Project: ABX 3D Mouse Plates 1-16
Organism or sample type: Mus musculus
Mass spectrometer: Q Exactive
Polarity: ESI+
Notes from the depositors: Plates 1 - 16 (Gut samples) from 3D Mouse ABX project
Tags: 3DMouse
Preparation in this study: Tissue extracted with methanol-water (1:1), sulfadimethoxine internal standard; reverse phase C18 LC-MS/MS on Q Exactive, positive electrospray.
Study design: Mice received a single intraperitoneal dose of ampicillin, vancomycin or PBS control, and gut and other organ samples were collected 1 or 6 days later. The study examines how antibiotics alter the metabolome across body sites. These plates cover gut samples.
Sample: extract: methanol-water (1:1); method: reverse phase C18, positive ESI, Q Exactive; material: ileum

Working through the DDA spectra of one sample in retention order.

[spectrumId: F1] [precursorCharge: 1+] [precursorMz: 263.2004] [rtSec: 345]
55.0548 (17) C4H7+,
67.0547 (20) C5H7+,
69.0702 (17) C5H9+,
79.0545 (29) C6H7+,
81.0701 (37) C6H9+,
91.0543 (27) C7H7+,
93.0700 (64) C7H9+,
95.0856 (24) C7H11+,
105.0700 (47) C8H9+,
107.0856 (34) C8H11+,
117.0701 (17) C9H9+,
119.0856 (52) C9H11+,
121.1014 (35) C9H13+,
131.0857 (20) C10H11+,
133.1012 (45) C10H13+,
135.1169 (24) C10H15+,
147.0805 (19) C10H11O+,
147.1171 (37) C11H15+,
149.1326 (20) C11H17+,
161.0962 (23) C11H13O+,
161.1328 (28) C12H17+,
175.1120 (28) C12H15O+,
179.1065 (17) C11H15O2+,
193.1225 (28) C12H17O2+,
203.1796 (29) C15H23+,
207.1382 (17) C13H19O2+,
245.1900 (22) C17H25O+,
263.2009 (100) precursor
END
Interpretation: The ion is C17H27O2+. Confidence 1.00.

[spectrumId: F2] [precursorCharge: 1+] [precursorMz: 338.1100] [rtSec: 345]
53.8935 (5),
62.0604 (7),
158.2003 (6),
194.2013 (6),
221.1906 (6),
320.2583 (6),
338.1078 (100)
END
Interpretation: Unassigned.

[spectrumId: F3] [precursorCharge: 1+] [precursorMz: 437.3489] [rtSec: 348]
60.0561 (5),
67.0546 (3) C5H7+,
70.0655 (26) C4H8N+,
71.0492 (2) C4H7O+,
72.0810 (2) C4H10N+,
81.0703 (5) C6H9+,
95.0857 (5) C7H11+,
97.0761 (2) C5H9N2+,
109.1013 (3) C8H13+,
112.0871 (15) C5H10N3+,
113.0707 (2) C5H9N2O+,
114.1026 (4) C5H12N3+,
115.0868 (11) C5H11N2O+,
116.0708 (18) C5H10NO2+,
130.0977 (5) C5H12N3O+,
158.0927 (37) C6H12N3O2+,
175.1194 (23) C6H15N4O2+,
377.3180 (3) C23H41N2O2+,
378.3013 (7) C23H40NO3+,
420.3224 (8) C24H42N3O3+,
437.3493 (100) precursor
END
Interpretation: Likely formula C24H44N4O3 ([M+H]+, ion C24H45N4O3+). Confidence 0.99.

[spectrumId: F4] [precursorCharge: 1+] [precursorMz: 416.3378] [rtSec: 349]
60.0813 (10) C3H10N+,
85.0286 (100) C4H5O2+,
119.0856 (21) C9H11+,
145.0494 (6) C6H9O4+,
416.3358 (53) precursor
END
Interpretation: Fragments are those of a acylcarnitine. Mass fits CAR 16:0;O, C23H45NO5, as [M+H]+.

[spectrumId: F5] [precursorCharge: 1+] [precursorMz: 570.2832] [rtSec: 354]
57.0340 (7),
67.0547 (29),
69.0702 (8),
79.0545 (28),
81.0702 (24),
88.0395 (12),
91.0544 (35) C7H7+,
93.0701 (26) C7H9+,
95.0855 (19) C7H11+,
105.0700 (19) C8H9+,
107.0855 (12) C8H11+,
117.0701 (9) C9H9+,
119.0857 (20) C9H11+,
121.1011 (6) C9H13+,
129.0699 (8) C10H9+,
131.0859 (13) C10H11+,
133.1012 (8) C10H13+,
145.1015 (10) C11H13+,
184.0736 (8),
385.2743 (100) C25H37O3+,
386.2764 (12)
END
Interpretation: [M+H]+ of C28H44NO9P. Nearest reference: LPS 22:6; the fit is partial.
